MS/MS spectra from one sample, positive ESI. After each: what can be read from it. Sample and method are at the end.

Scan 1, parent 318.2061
peak(318.2068, 75) = C19H28NO3+ precursor
peak(301.1993, 8)
peak(300.1958, 100) = C19H26NO2+
peak(299.2010, 3)
peak(271.2047, 6)
peak(254.1993, 5)
peak(253.1960, 11)
peak(197.1325, 2)
peak(194.1257, 2)
peak(194.0818, 3)
peak(193.1226, 16) = C12H17O2+
peak(171.1171, 3)
peak(166.0867, 9) = C9H12NO2+
peak(159.1172, 5) = C12H15+
peak(157.1009, 2)
peak(148.1208, 2)
peak(148.0757, 8) = C9H10NO+
peak(147.1170, 7) = C11H15+
peak(145.1015, 2)
peak(139.1119, 5) = C9H15O+
peak(135.0806, 3)
peak(133.1014, 7) = C10H13+
peak(131.0858, 5) = C10H11+
peak(121.1014, 3)
peak(119.0859, 3)
peak(109.1011, 2)
peak(95.0855, 2)
peak(93.0700, 6) = C7H9+
peak(81.0700, 10) = C6H9+
peak(67.0545, 2)
Assignment: The ion is C19H28NO3+. Estimated probability 1.00. Eluted at 3.2 min.

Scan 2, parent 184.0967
peak(167.0896, 4)
peak(166.0864, 100) = C9H12NO2+
peak(165.0738, 3)
peak(162.0073, 4)
peak(157.1027, 3)
peak(155.0861, 2)
peak(152.0712, 3)
peak(143.9972, 7)
peak(142.1232, 9)
peak(142.0781, 2)
peak(139.0950, 3)
peak(138.0914, 80) = C8H12NO+
peak(137.0796, 4)
peak(131.9744, 2)
peak(113.9646, 2)
peak(113.0595, 2)
peak(102.9709, 9)
peak(95.0857, 17) = C7H11+
peak(93.0703, 3)
peak(86.0969, 3)
peak(84.9598, 46)
peak(67.0547, 4)
Assignment: Ion C9H14NO3+, likely [M+H]+ of C9H13NO3; structure open. Estimated probability 0.95. Eluted at 3.3 min.

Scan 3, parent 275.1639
peak(275.1641, 100) = C17H23O3+ precursor
peak(248.3105, 1)
peak(233.1657, 2)
peak(229.1593, 23) = C16H21O+
peak(217.1228, 1) = C14H17O2+
peak(215.1437, 2) = C15H19O+
peak(211.1479, 6) = C16H19+
peak(187.1485, 2) = C14H19+
peak(183.1160, 2) = C14H15+
peak(173.1322, 2) = C13H17+
peak(173.0960, 6) = C12H13O+
peak(171.1164, 8) = C13H15+
peak(169.1012, 5) = C13H13+
peak(161.1332, 2) = C12H17+
peak(152.0701, 1)
peak(150.0916, 5)
peak(147.1171, 6) = C11H15+
peak(147.0806, 5) = C10H11O+
peak(145.1014, 3) = C11H13+
peak(133.1012, 3) = C10H13+
peak(131.0861, 2) = C10H11+
peak(121.1010, 1) = C9H13+
peak(121.0653, 2) = C8H9O+
peak(119.0858, 1) = C9H11+
peak(109.0645, 2) = C7H9O+
peak(108.0812, 2)
peak(107.0855, 1) = C8H11+
peak(107.0492, 2) = C7H7O+
peak(105.0698, 2) = C8H9+
peak(97.0650, 11) = C6H9O+
peak(95.0857, 2) = C7H11+
peak(93.0698, 2) = C7H9+
peak(83.0494, 3) = C5H7O+
peak(81.0698, 2) = C6H9+
peak(55.9820, 1)
Assignment: The ion is C17H23O3+. Estimated probability 1.00. Eluted at 3.4 min.

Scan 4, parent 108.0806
peak(108.0809, 100) = C7H10N+ precursor
peak(105.0700, 4)
peak(93.0573, 11) = C6H7N+•
peak(91.0545, 10) = C7H7+
peak(86.0065, 4)
peak(81.0701, 27) = C6H9+
peak(80.0500, 2)
peak(79.0545, 22) = C6H7+
peak(67.0546, 74) = C5H7+
peak(65.0391, 4) = C5H5+
peak(55.0548, 4) = C4H7+
peak(53.0392, 2)
Assignment: The ion is C7H10N+. Estimated probability 1.00. Eluted at 3.4 min.

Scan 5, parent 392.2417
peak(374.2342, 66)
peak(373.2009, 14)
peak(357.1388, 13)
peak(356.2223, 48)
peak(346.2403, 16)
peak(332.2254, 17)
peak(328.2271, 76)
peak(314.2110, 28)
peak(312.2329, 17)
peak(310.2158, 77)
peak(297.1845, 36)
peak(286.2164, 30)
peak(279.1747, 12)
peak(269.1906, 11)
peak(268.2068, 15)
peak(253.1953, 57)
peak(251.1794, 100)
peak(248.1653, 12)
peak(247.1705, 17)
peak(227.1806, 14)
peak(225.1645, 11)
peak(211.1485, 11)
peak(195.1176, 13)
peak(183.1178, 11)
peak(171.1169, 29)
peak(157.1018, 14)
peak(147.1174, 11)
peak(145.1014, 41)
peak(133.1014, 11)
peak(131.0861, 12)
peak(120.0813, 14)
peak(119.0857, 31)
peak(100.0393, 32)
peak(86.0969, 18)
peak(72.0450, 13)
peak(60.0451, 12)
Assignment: Unassigned. Eluted at 3.5 min.

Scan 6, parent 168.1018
peak(168.1023, 17) = C9H14NO2+ precursor
peak(150.0914, 6) = C9H12NO+
peak(109.0840, 3)
peak(108.0809, 100) = C7H10N+
peak(102.9703, 4)
peak(84.9599, 18)
Assignment: Ion C9H14NO2+, likely [M+H]+ of C9H13NO2; structure open. Estimated probability 0.99. Eluted at 3.3 min.

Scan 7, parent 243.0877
peak(243.0879, 100) = C12H11N4O2+ precursor
peak(225.1659, 1)
peak(216.0773, 15) = C11H10N3O2+
peak(215.1426, 1)
peak(200.0819, 4) = C11H10N3O+
peak(198.0656, 3) = C11H8N3O+
peak(197.1331, 1)
peak(183.1165, 1)
peak(172.0872, 18) = C10H10N3+
peak(155.0852, 1)
peak(133.1013, 1)
peak(119.0858, 1) = C9H11+
peak(81.0702, 2)
peak(67.0547, 1) = C5H7+
peak(52.0296, 1)
Assignment: [M+H]+ of C12H10N4O2: lumichrome, Cc1cc2nc3[nH]c(=O)[nH]c(=O)c3nc2cc1C. Class: Pteridines and derivatives. Estimated probability 0.92. Eluted at 3.2 min.
Candidates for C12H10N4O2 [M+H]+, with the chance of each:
- 92% lumichrome, Cc1cc2nc3[nH]c(=O)[nH]c(=O)c3nc2cc1C
- 8% other

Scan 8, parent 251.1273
peak(251.1282, 75) = C14H19O4+ precursor
peak(233.1547, 77)
peak(233.1183, 69) = C14H17O3+
peak(215.1449, 21)
peak(215.1082, 86)
peak(209.1340, 25)
peak(207.0844, 34)
peak(205.1602, 30)
peak(205.1236, 30)
peak(195.1163, 49)
peak(191.1064, 100) = C12H15O2+
peak(187.1489, 21)
peak(187.1127, 63) = C13H15O+
peak(183.1180, 19)
peak(181.1022, 34)
peak(173.0972, 63) = C12H13O+
peak(169.1021, 62) = C13H13+
peak(155.0858, 28) = C12H11+
peak(149.0969, 18) = C10H13O+
peak(145.1021, 72) = C11H13+
peak(141.0703, 17) = C11H9+
peak(135.0811, 21) = C9H11O+
peak(133.1014, 20) = C10H13+
peak(131.0862, 74) = C10H11+
peak(121.0656, 18) = C8H9O+
peak(109.1022, 25) = C8H13+
peak(107.0858, 25) = C8H11+
peak(105.0702, 31) = C8H9+
peak(95.0861, 32) = C7H11+
peak(95.0495, 26) = C6H7O+
peak(93.0700, 18) = C7H9+
peak(91.0545, 26) = C7H7+
peak(89.0602, 24)
peak(81.0705, 83) = C6H9+
peak(81.0342, 21) = C5H5O+
peak(67.0548, 16) = C5H7+
Assignment: The ion is C14H19O4+. Estimated probability 0.99. Eluted at 3.5 min.
Candidates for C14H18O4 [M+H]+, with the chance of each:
- 21% O=C1CCC2(CCC3CCC4(CCC(=O)O4)C32)O1
- 79% other

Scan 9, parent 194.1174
peak(194.1177, 100) = C11H16NO2+ precursor
peak(177.1279, 1)
peak(166.1227, 16) = C10H16NO+
peak(152.1069, 7) = C9H14NO+
peak(148.0759, 1)
peak(147.1169, 6)
peak(138.1279, 14) = C9H16N+
peak(136.0480, 1)
peak(135.1172, 1)
peak(135.0441, 44) = C8H7O2+
peak(133.1011, 5) = C10H13+
peak(131.0858, 1)
peak(130.9893, 1)
peak(129.9790, 3)
peak(124.1123, 8) = C8H14N+
peak(124.0757, 1)
peak(121.1013, 3) = C9H13+
peak(119.0858, 1)
peak(112.9782, 1)
peak(111.9683, 5)
peak(110.0606, 1)
peak(107.0856, 3) = C8H11+
peak(107.0491, 1)
peak(105.0701, 2)
peak(98.0601, 8) = C5H8NO+
peak(97.1012, 8) = C7H13+
peak(95.0857, 2)
peak(95.0492, 1)
peak(93.0700, 4) = C7H9+
peak(81.0702, 1)
peak(79.0545, 1)
peak(71.9521, 6)
peak(69.0703, 4) = C5H9+
peak(67.0548, 1)
peak(58.0656, 14) = C3H8N+
peak(55.0548, 7) = C4H7+
Assignment: The ion is C11H16NO2+. Estimated probability 0.98. Eluted at 3.3 min.

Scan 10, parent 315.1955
peak(315.1955, 100) = C20H27O3+ precursor
peak(297.2211, 19)
peak(297.1854, 20) = C20H25O2+
peak(270.1915, 6)
peak(269.1898, 77) = C19H25O+
peak(251.1804, 24) = C19H23+
peak(241.1963, 12) = C18H25+
peak(227.1442, 36)
peak(213.1285, 8) = C15H17O+
peak(211.1485, 19) = C16H19+
peak(209.1328, 19) = C16H17+
peak(189.1278, 7) = C13H17O+
peak(187.1125, 13) = C13H15O+
peak(183.1176, 12) = C14H15+
peak(175.1119, 7) = C12H15O+
peak(171.1178, 15) = C13H15+
peak(171.0809, 19) = C12H11O+
peak(161.0965, 7) = C11H13O+
peak(159.1174, 15) = C12H15+
peak(157.1015, 7) = C12H13+
peak(149.0965, 17) = C10H13O+
peak(147.1169, 20) = C11H15+
peak(147.0806, 16) = C10H11O+
peak(145.1013, 19) = C11H13+
peak(143.0854, 7) = C11H11+
peak(133.1012, 8) = C10H13+
peak(131.0858, 18) = C10H11+
peak(121.1014, 24) = C9H13+
peak(119.0860, 19) = C9H11+
peak(109.1013, 14) = C8H13+
peak(107.0854, 26) = C8H11+
peak(105.0700, 16) = C8H9+
peak(95.0857, 16) = C7H11+
peak(93.0702, 6) = C7H9+
peak(85.0651, 7)
peak(81.0702, 13) = C6H9+
Assignment: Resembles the [M+H-H2O]+ spectrum of 7-hydroxy-1,4a-dimethyl-9-oxo-7-propan-2-yl-2,3,4,4b,5,6,10,10a-octahydrophenanthrene-1-carboxylic acid (CC(C)C1(O)C=C2C(=O)CC3C(C)(C(=O)O)CCCC3(C)C2CC1, m/z 317.2111); the precursor differs by -H2. 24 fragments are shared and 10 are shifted. Ion formula C20H27O3+. The link is tentative. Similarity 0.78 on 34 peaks. Eluted at 3.5 min.

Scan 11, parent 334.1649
peak(316.1998, 3)
peak(315.1958, 6)
peak(297.1848, 2)
peak(287.2019, 5)
peak(282.1201, 9)
peak(281.1172, 100) = C18H17O3+
peak(269.1906, 6)
peak(263.1061, 16) = C18H15O2+
peak(251.1799, 6)
peak(239.1065, 5) = C16H15O2+
peak(205.0863, 15) = C12H13O3+
peak(187.0757, 25) = C12H11O2+
peak(179.0703, 2)
peak(173.1330, 3)
peak(161.0599, 6) = C10H9O2+
peak(149.0967, 2)
peak(147.1164, 3)
peak(147.0810, 3)
peak(145.0649, 13) = C10H9O+
peak(133.0649, 56) = C9H9O+
peak(131.0858, 3)
peak(107.0854, 2)
peak(107.0493, 32) = C7H7O+
peak(95.0856, 5) = C7H11+
peak(81.0703, 2)
Assignment: Ion C18H24NO5+, likely [M+NH4]+ of C18H20O5; structure open. Estimated probability 0.96. Eluted at 3.3 min.

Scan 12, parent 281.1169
peak(281.1169, 100) = C18H17O3+ precursor
peak(264.1093, 3)
peak(263.1064, 29) = C18H15O2+
peak(245.0956, 2)
peak(239.1067, 8) = C16H15O2+
peak(235.1116, 2)
peak(221.0961, 2)
peak(188.0787, 2)
peak(187.0755, 29) = C12H11O2+
peak(175.0756, 2)
peak(161.0598, 15) = C10H9O2+
peak(159.0806, 4) = C11H11O+
peak(145.0648, 16) = C10H9O+
peak(133.0648, 23) = C9H9O+
peak(125.0964, 2)
peak(121.0287, 2)
peak(108.0526, 2)
peak(107.0492, 75) = C7H7O+
Assignment: The ion is C18H17O3+. Estimated probability 1.00. Eluted at 3.3 min.

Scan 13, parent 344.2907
peak(344.2911, 61) = C18H38N3O3+ precursor
peak(326.2797, 4)
peak(246.2177, 3)
peak(231.2063, 3)
peak(212.1644, 6) = C12H22NO2+
peak(184.1697, 24) = C11H22NO+
peak(134.1372, 3)
peak(133.1336, 92) = C6H17N2O+
peak(117.1104, 3)
peak(116.1071, 100) = C6H14NO+
peak(115.1229, 4) = C6H15N2+
peak(98.0965, 23) = C6H12N+
peak(86.0966, 81) = C5H12N+
peak(81.0701, 2)
Assignment: Ion C18H38N3O3+, likely [M+H]+ of C18H37N3O3; structure open. Estimated probability 0.93. Eluted at 3.3 min.

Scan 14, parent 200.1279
peak(200.1283, 37) = C10H18NO3+ precursor
peak(168.1022, 2)
peak(127.0946, 3)
peak(126.0915, 100) = C7H12NO+
peak(83.0857, 23) = C6H11+
peak(74.0967, 4)
peak(55.0548, 7) = C4H7+
Assignment: The ion is C10H18NO3+. Estimated probability 1.00. Eluted at 3.3 min.

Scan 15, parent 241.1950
peak(241.1953, 100) = C18H25+ precursor
peak(226.1714, 6) = C17H22+•
peak(213.1637, 4) = C16H21+
peak(205.1224, 2)
peak(199.1482, 6) = C15H19+
peak(198.1405, 7) = C15H18+•
peak(197.1329, 1) = C15H17+
peak(185.1327, 10) = C14H17+
peak(171.1173, 10) = C13H15+
peak(170.1074, 1)
peak(169.1011, 2) = C13H13+
peak(159.1172, 16) = C12H15+
peak(157.1015, 6) = C12H13+
peak(147.1169, 5) = C11H15+
peak(145.1012, 9) = C11H13+
peak(143.0853, 4) = C11H11+
peak(133.1014, 1) = C10H13+
peak(131.0856, 2) = C10H11+
peak(129.0700, 1) = C10H9+
peak(123.0809, 1)
peak(121.1014, 2) = C9H13+
peak(119.0858, 4) = C9H11+
peak(109.1014, 4) = C8H13+
peak(107.0852, 2) = C8H11+
peak(105.0698, 1) = C8H9+
peak(95.0856, 2) = C7H11+
peak(93.0701, 1) = C7H9+
peak(69.0700, 2) = C5H9+
peak(67.0546, 1) = C5H7+
Assignment: The ion is C18H25+. Estimated probability 1.00. Eluted at 3.2 min.
Candidates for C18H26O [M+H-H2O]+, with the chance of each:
- 11% 1,1,4a,6,7-pentamethyl-3,4,9,9a-tetrahydro-2H-fluoren-9-ol, Cc1cc2c(cc1C)C1(C)CCCC(C)(C)C1C2O
- 89% other

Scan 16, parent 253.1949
peak(253.1958, 100) = C19H25+ precursor
peak(235.1690, 3)
peak(225.1644, 4) = C17H21+
peak(211.1486, 16) = C16H19+
peak(197.1325, 18) = C15H17+
peak(183.1169, 19) = C14H15+
peak(171.1170, 21) = C13H15+
peak(169.1017, 4) = C13H13+
peak(159.1185, 3)
peak(157.1009, 11) = C12H13+
peak(155.0859, 5) = C12H11+
peak(145.1014, 6) = C11H13+
peak(143.0857, 4) = C11H11+
peak(133.1012, 5) = C10H13+
peak(131.0853, 11) = C10H11+
peak(129.0693, 3) = C10H9+
peak(123.0802, 3)
peak(119.0857, 7) = C9H11+
peak(109.1010, 7) = C8H13+
peak(107.0858, 3) = C8H11+
peak(97.0654, 3)
peak(95.0856, 6) = C7H11+
peak(70.9064, 3)
peak(67.0547, 3) = C5H7+
peak(64.9125, 3)
Assignment: The ion is C19H25+. Estimated probability 1.00. Eluted at 3.5 min.

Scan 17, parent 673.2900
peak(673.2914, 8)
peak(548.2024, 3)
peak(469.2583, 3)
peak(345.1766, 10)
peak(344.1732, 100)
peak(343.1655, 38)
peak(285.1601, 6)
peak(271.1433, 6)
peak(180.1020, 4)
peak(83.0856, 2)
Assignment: No annotation. Eluted at 3.4 min.

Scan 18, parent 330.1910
peak(330.1904, 88) = C16H28NO6+ precursor
peak(313.1833, 10)
peak(312.1803, 100) = C16H26NO5+
peak(295.1739, 2)
peak(294.1697, 31) = C16H24NO4+
peak(276.1602, 3)
peak(267.1743, 2)
peak(266.1749, 8) = C15H24NO3+
peak(248.1651, 7) = C15H22NO2+
peak(214.1057, 2)
peak(203.1276, 4) = C10H19O4+
peak(184.1334, 11) = C10H18NO2+
peak(149.0962, 4)
peak(146.0813, 33) = C6H12NO3+
peak(139.1117, 21) = C9H15O+
peak(133.1340, 4)
peak(128.0707, 49) = C6H10NO2+
peak(121.1014, 20) = C9H13+
peak(121.0649, 2)
peak(116.1074, 3)
peak(111.0443, 9) = C6H7O2+
peak(110.0602, 22) = C6H8NO+
peak(107.0855, 3)
peak(101.0598, 3)
peak(97.1013, 4) = C7H13+
peak(97.0650, 2)
peak(95.0855, 3)
peak(93.0702, 7) = C7H9+
peak(86.0968, 4)
peak(83.0494, 11) = C5H7O+
peak(82.0656, 6) = C5H8N+
peak(81.0701, 11) = C6H9+
peak(79.0545, 3)
peak(69.0704, 9) = C5H9+
peak(67.0546, 2)
peak(60.0450, 2)
Assignment: Tentative composition C16H28NO6+. Another ion of the same compound would help confirm this. Estimated probability 0.59. Eluted at 3.2 min.

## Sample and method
Organism: Rattus norvegicus
Acquired on: Q Exactive
Preparation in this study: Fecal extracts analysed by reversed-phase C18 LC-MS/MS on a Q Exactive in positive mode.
Sample: material: feces; treatment: prebiotic diet; setting: normal light-dark cycle
Title: ONR Primary - Rat - fecal
